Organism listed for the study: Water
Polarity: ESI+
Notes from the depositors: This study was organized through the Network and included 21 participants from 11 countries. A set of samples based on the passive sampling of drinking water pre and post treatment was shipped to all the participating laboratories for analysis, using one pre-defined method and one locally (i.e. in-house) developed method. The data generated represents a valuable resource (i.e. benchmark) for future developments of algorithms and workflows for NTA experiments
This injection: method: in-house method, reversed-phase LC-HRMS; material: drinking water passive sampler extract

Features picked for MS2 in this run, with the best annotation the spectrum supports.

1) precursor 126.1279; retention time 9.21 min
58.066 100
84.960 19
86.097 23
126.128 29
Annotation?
The ion is C8H16N+. May be an in-source fragment. Estimated probability 0.97.
Assigned peaks: 58.066 C3H8N+ (C5H8 lost); 86.097 C5H12N+ (C3H4 lost); 126.128 precursor

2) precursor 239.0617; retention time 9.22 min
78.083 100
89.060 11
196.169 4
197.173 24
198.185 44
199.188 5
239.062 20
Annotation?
Not annotated.

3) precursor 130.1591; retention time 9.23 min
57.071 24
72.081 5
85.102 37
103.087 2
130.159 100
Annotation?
The ion is C8H20N+. Likely class: Organonitrogen compounds. Estimated probability 0.97.
Assigned peaks: 57.071 C4H9+ (C4H11N lost); 72.081 C4H10N+ (C4H10 lost); 85.102 C6H13+ (C2H7N lost); 130.159 precursor

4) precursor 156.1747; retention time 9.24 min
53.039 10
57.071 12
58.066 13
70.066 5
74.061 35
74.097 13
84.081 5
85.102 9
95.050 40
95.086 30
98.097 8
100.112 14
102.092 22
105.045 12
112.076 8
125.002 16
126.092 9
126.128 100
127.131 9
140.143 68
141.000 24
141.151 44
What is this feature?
The ion is C10H22N+. Estimated probability 0.98.
Assigned peaks: 53.039 C4H5+; 57.071 C4H9+ (C6H13N lost); 58.066 C3H8N+ (C7H14 lost); 70.066 C4H8N+ (C6H14 lost); 74.097 C4H12N+ (C6H10 lost); 84.081 C5H10N+ (C5H12 lost); 85.102 C6H13+ (C4H9N lost); 98.097 C6H12N+ (C4H10 lost); 100.112 C6H14N+ (C4H8 lost); 126.128 C8H16N+ (C2H6 lost); 140.143 C9H18N+ (CH4 lost)

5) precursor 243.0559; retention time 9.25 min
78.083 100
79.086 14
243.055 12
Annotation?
Unassigned.

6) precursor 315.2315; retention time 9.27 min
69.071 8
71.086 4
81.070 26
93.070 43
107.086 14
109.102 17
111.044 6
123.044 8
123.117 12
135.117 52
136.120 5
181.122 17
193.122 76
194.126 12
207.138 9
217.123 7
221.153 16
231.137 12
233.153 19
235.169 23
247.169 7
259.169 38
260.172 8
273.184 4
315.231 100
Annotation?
Likely formula C21H30O2 ([M+H]+, ion C21H31O2+). Estimated probability 0.95.
Assigned peaks: 69.071 C5H9+; 71.086 C5H11+; 81.070 C6H9+; 93.070 C7H9+; 107.086 C8H11+; 109.102 C8H13+; 111.044 C6H7O2+; 123.044 C7H7O2+; 123.117 C9H15+; 135.117 C10H15+; 181.122 C11H17O2+; 193.122 C12H17O2+; 207.138 C13H19O2+; 217.123 C14H17O2+ (C7H14 lost); 221.153 C14H21O2+ (C7H10 lost); 231.137 C15H19O2+ (C6H12 lost); 233.153 C15H21O2+ (C6H10 lost); 235.169 C15H23O2+ (C6H8 lost); 247.169 C16H23O2+ (C5H8 lost); 259.169 C17H23O2+ (C4H8 lost); 273.184 C18H25O2+ (C3H6 lost); 315.231 precursor
Ranked candidates for C21H30O2 [M+H]+: delta9-Tetrahydrocannabinol, CCCCCc1cc(O)c2c(c1)OC(C)(C)C1CCC(C)=CC21: 21%; Cannabidiol, C=C(C)C1CCC(C)=CC1c1c(O)cc(CCCCC)cc1O: 19%; Isotetrahydrocannabinol, C=C(C)C1CCC2(C)CC1c1c(O)cc(CCCCC)cc1O2: 4%; C=C(C)C1CCC=C(C)C1c1c(O)cc(CCCCC)cc1O: 4%; CC=CC1CCC(C)=CC1c1c(O)cc(CCCCC)cc1O: 4%; not listed: 48%

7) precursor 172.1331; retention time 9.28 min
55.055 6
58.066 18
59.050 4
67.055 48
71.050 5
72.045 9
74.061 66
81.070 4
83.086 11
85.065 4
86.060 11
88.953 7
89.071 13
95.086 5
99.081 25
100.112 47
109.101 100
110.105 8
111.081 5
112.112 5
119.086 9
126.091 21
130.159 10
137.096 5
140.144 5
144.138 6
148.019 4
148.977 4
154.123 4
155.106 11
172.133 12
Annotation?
The ion is C9H18NO2+. Estimated probability 1.00.
Assigned peaks: 55.055 C4H7+; 59.050 C3H7O+; 67.055 C5H7+; 71.050 C4H7O+; 81.070 C6H9+ (C3H9NO2 lost); 83.086 C6H11+ (C3H7NO2 lost); 85.065 C5H9O+ (C4H9NO lost); 95.086 C7H11+ (C2H7NO2 lost); 99.081 C6H11O+ (C3H7NO lost); 109.101 C8H13+ (CH5NO2 lost); 111.081 C7H11O+ (C2H7NO lost); 119.086 C9H11+ (2 H2O + NH3 lost); 137.096 C9H13O+ (H2O + NH3 lost); 154.123 C9H16NO+ (H2O lost); 155.106 C9H15O2+ (NH3 lost); 172.133 precursor

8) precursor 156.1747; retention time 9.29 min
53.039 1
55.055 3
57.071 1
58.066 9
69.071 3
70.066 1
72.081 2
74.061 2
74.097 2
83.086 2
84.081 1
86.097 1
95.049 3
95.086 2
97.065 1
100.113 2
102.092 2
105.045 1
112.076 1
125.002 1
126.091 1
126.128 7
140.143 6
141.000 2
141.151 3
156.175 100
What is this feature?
The ion is C10H22N+. Estimated probability 1.00.
Assigned peaks: 53.039 C4H5+; 55.055 C4H7+; 57.071 C4H9+ (C6H13N lost); 58.066 C3H8N+ (C7H14 lost); 69.071 C5H9+ (C5H13N lost); 70.066 C4H8N+ (C6H14 lost); 72.081 C4H10N+ (C6H12 lost); 74.097 C4H12N+ (C6H10 lost); 83.086 C6H11+ (C4H11N lost); 84.081 C5H10N+ (C5H12 lost); 86.097 C5H12N+ (C5H10 lost); 100.113 C6H14N+ (C4H8 lost); 126.128 C8H16N+ (C2H6 lost); 140.143 C9H18N+ (CH4 lost); 156.175 precursor
Ranked candidates for C10H22N [M]+: 1,1,4,4-tetramethylazepan-1-ium, CC1(C)CCC[N+](C)(C)CC1: 10%; 1,1,2,2,3,3-hexamethylpyrrolidin-1-ium, CC1(C)CC[N+](C)(C)C1(C)C: 4%; not listed: 86%
